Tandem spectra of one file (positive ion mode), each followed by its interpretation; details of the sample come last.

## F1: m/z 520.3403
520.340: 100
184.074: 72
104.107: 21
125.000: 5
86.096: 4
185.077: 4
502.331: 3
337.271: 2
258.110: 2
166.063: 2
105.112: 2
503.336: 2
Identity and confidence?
Fragments are those of a lysophosphatidylcholine. Mass fits LPC 18:2, C26H50NO7P, as [M+H]+. Double-bond position and branching are not determined. Retention 8.2 min.
Assigned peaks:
  86.096: C5H12N+
  104.107: C5H14NO+
  125.000: C2H6O4P+
  184.074: C5H15NO4P+
  502.331: C26H49NO6P+
  520.340: C26H51NO7P+ precursor

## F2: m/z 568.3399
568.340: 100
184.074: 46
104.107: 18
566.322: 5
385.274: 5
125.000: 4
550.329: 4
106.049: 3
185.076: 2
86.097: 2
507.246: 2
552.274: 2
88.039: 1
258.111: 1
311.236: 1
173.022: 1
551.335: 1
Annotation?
Level 3: LPC 22:6 | C30H50NO7P | [M+H]+. Retention 8.3 min.
Assigned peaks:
  86.097: C5H12N+
  104.107: C5H14NO+
  106.049: C3H8NO3+
  125.000: C2H6O4P+
  184.074: C5H15NO4P+
  550.329: C30H49NO6P+
  568.340: C30H51NO7P+ precursor

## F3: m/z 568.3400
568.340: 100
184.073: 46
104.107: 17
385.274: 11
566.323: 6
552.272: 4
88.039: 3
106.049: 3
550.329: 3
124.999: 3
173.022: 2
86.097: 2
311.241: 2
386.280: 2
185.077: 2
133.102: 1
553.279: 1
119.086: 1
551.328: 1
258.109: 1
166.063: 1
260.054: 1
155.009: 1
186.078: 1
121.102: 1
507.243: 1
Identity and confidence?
Fragments are those of a lysophosphatidylcholine. Mass fits LPC 22:6, C30H50NO7P, as [M+H]+. Double-bond position and branching are not determined. Retention 8.3 min.
Assigned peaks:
  86.097: C5H12N+
  88.039: C3H6NO2+
  104.107: C5H14NO+
  106.049: C3H8NO3+
  124.999: C2H6O4P+
  184.073: C5H15NO4P+
  385.274: C25H37O3+
  550.329: C30H49NO6P+
  568.340: C30H51NO7P+ precursor

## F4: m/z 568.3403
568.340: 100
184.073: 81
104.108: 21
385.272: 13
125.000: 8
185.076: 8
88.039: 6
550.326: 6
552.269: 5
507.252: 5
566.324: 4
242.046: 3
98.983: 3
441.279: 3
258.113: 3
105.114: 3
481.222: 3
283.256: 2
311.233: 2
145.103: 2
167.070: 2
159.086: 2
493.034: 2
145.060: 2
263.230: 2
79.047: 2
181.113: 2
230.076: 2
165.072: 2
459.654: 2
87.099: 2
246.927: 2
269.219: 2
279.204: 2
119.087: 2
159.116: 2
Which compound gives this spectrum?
lysophosphatidylcholine; LPC 22:6; C30H50NO7P; [M+H]+. Retention 8.3 min.
Assigned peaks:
  88.039: C3H6NO2+
  104.108: C5H14NO+
  125.000: C2H6O4P+
  184.073: C5H15NO4P+
  242.046: C13H8NO4+
  550.326: C30H49NO6P+
  568.340: C30H51NO7P+ precursor

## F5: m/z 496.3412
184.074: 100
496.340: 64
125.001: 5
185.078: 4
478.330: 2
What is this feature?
The ion is C24H51NO7P+. Likely class: Glycerophospholipids. Retention 8.4 min.
Assigned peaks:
  125.001: C2H6O4P+
  184.074: C5H15NO4P+
  496.340: C24H51NO7P+ precursor

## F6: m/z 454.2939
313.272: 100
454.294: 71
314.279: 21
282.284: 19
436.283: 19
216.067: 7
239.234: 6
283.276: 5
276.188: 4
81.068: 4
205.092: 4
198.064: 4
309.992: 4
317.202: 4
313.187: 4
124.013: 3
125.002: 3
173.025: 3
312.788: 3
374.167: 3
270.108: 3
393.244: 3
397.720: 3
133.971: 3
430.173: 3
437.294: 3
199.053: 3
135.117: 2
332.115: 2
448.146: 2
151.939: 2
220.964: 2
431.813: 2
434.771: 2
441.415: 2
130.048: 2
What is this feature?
Lipid: LPE 16:0 (C21H44NO7P, [M+H]+). Retention 8.4 min.
Assigned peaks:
  313.272: C19H37O3+
  436.283: C21H43NO6P+
  454.294: C21H45NO7P+ precursor

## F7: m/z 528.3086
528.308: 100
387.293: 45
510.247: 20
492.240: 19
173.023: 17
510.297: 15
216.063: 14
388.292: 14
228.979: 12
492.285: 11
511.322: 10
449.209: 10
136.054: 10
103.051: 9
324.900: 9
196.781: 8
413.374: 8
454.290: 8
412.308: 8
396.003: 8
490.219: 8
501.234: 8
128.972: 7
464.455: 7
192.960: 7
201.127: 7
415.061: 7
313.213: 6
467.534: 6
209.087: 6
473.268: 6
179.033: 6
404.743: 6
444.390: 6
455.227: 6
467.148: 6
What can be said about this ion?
[M+H]+ of LPE 22:5, C27H46NO7P (rule-based lipid annotation). Retention 8.4 min.
Assigned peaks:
  179.033: C9H7O4+
  201.127: C14H17O+
  492.285: C27H43NO5P+
  510.297: C27H45NO6P+
  528.308: C27H47NO7P+ precursor

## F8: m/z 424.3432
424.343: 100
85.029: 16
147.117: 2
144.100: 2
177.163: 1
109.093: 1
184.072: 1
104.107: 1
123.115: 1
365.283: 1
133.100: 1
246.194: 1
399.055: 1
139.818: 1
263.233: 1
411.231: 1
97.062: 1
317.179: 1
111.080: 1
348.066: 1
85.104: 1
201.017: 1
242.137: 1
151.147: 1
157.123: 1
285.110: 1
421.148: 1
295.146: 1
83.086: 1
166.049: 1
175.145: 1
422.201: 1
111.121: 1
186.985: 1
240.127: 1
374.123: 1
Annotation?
The ion is C25H46NO4+. Likely class: Fatty Acyls. Retention 8.5 min.
Assigned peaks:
  85.029: C4H5O2+
  104.107: C5H14NO+
  111.080: C7H11O+
  133.100: C10H13+
  147.117: C11H15+
  177.163: C13H21+
  424.343: C25H46NO4+ precursor

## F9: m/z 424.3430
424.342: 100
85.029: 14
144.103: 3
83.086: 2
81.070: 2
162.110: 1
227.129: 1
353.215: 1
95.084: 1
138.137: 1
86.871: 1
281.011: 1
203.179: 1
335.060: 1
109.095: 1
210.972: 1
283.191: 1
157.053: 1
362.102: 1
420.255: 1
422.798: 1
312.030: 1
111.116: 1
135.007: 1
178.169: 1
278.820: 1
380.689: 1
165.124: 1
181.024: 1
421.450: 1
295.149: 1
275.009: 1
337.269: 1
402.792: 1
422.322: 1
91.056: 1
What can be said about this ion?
The ion is C25H46NO4+. Retention 8.5 min.
Assigned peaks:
  81.070: C6H9+
  83.086: C6H11+
  85.029: C4H5O2+
  111.116: C8H15+
  203.179: C15H23+
  283.191: C16H27O4+
  424.342: C25H46NO4+ precursor

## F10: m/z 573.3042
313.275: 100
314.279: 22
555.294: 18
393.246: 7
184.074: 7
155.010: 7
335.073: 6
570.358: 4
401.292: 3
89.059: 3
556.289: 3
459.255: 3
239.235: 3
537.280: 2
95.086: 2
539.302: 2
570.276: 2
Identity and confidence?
[M+H]+ of LPI 16:0, C25H49O12P. Retention 8.5 min.
Assigned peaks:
  155.010: C3H8O5P+
  313.275: C19H37O3+
  335.073: C9H20O11P+
  393.246: C19H37O8+
  555.294: C25H48O11P+

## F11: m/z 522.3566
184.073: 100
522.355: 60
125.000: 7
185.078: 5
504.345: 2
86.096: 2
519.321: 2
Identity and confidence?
The ion is C26H53NO7P+. Likely class: Glycerophospholipids. Retention 8.6 min.
Assigned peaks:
  125.000: C2H6O4P+
  184.073: C5H15NO4P+
  522.355: C26H53NO7P+ precursor

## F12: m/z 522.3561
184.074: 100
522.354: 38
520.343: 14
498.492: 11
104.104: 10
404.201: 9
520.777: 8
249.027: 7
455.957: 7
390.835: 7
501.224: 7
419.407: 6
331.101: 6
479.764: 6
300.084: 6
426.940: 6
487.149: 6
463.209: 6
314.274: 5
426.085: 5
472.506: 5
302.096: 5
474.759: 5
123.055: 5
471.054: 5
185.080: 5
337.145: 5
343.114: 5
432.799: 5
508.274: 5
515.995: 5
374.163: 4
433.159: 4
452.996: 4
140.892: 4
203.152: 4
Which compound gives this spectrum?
The ion is C26H53NO7P+. Retention 8.6 min.

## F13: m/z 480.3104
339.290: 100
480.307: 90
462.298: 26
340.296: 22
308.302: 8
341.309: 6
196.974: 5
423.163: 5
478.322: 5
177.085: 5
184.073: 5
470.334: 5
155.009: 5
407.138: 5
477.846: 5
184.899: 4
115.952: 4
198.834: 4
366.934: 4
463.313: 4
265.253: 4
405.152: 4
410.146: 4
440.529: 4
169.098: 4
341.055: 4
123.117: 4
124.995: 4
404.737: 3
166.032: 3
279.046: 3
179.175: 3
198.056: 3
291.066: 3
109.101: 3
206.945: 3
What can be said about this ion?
LPE 18:1, C23H46NO7P, [M+H]+; lysophosphatidylethanolamine by its class-specific fragments. Retention 8.6 min.
Assigned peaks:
  155.009: C3H8O5P+
  339.290: C21H39O3+
  462.298: C23H45NO6P+
  480.307: C23H47NO7P+ precursor

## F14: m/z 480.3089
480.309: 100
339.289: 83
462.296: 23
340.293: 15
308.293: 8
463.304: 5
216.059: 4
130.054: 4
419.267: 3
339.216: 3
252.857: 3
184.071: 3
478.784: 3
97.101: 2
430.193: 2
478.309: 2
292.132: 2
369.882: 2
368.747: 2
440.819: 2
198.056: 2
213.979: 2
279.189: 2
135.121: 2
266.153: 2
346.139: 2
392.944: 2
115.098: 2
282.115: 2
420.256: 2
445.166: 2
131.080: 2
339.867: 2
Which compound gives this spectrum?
[M+H]+ of LPE 18:1, C23H46NO7P (rule-based lipid annotation). Double-bond position and branching are not determined. Retention 8.6 min.
Assigned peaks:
  308.293: C20H38NO+
  339.289: C21H39O3+
  462.296: C23H45NO6P+
  480.309: C23H47NO7P+ precursor

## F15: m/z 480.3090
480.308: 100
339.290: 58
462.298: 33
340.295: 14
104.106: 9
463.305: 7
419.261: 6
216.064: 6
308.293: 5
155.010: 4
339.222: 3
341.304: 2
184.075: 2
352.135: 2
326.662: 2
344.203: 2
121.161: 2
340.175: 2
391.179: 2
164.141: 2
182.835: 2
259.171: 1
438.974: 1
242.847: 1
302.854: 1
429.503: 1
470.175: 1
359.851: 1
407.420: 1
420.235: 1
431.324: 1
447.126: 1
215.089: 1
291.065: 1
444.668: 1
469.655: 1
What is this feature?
Level 3: LPE 18:1 | C23H46NO7P | [M+H]+. Double-bond position and branching are not determined. Retention 8.6 min.
Assigned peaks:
  155.010: C3H8O5P+
  308.293: C20H38NO+
  339.290: C21H39O3+
  462.298: C23H45NO6P+
  480.308: C23H47NO7P+ precursor

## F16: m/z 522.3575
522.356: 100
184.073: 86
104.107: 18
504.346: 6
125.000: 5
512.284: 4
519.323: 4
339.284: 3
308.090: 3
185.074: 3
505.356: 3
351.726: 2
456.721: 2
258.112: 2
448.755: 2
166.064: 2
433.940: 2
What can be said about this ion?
LPC 18:1, C26H52NO7P, [M+H]+; lysophosphatidylcholine by its class-specific fragments. Retention 8.6 min.
Assigned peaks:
  104.107: C5H14NO+
  125.000: C2H6O4P+
  184.073: C5H15NO4P+
  504.346: C26H51NO6P+
  522.356: C26H53NO7P+ precursor

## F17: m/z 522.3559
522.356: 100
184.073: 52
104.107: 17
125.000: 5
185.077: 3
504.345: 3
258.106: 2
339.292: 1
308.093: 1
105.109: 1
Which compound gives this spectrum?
[M+H]+ of LPC 18:1, C26H52NO7P (rule-based lipid annotation). The chain is known only by its carbons and double bonds. Retention 8.7 min.
Assigned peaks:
  104.107: C5H14NO+
  125.000: C2H6O4P+
  184.073: C5H15NO4P+
  504.345: C26H51NO6P+
  522.356: C26H53NO7P+ precursor

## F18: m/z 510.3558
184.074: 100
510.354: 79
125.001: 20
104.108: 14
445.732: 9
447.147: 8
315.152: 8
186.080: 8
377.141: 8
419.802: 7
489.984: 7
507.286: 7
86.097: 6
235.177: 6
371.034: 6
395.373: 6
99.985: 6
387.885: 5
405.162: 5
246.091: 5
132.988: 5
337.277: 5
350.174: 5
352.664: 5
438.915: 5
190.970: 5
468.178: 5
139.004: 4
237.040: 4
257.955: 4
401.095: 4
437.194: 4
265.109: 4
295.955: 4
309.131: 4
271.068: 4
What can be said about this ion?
Fragments are those of a lysophosphatidylcholine. Mass fits LPC 17:0, C25H52NO7P, as [M+H]+. Branching and the place of the chain on the backbone are not determined. Retention 8.7 min.
Assigned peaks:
  86.097: C5H12N+
  104.108: C5H14NO+
  510.354: C25H53NO7P+ precursor

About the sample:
MS platform: maXis
Run details: run type: pooled QC
Dataset: CalTech murine model autism study
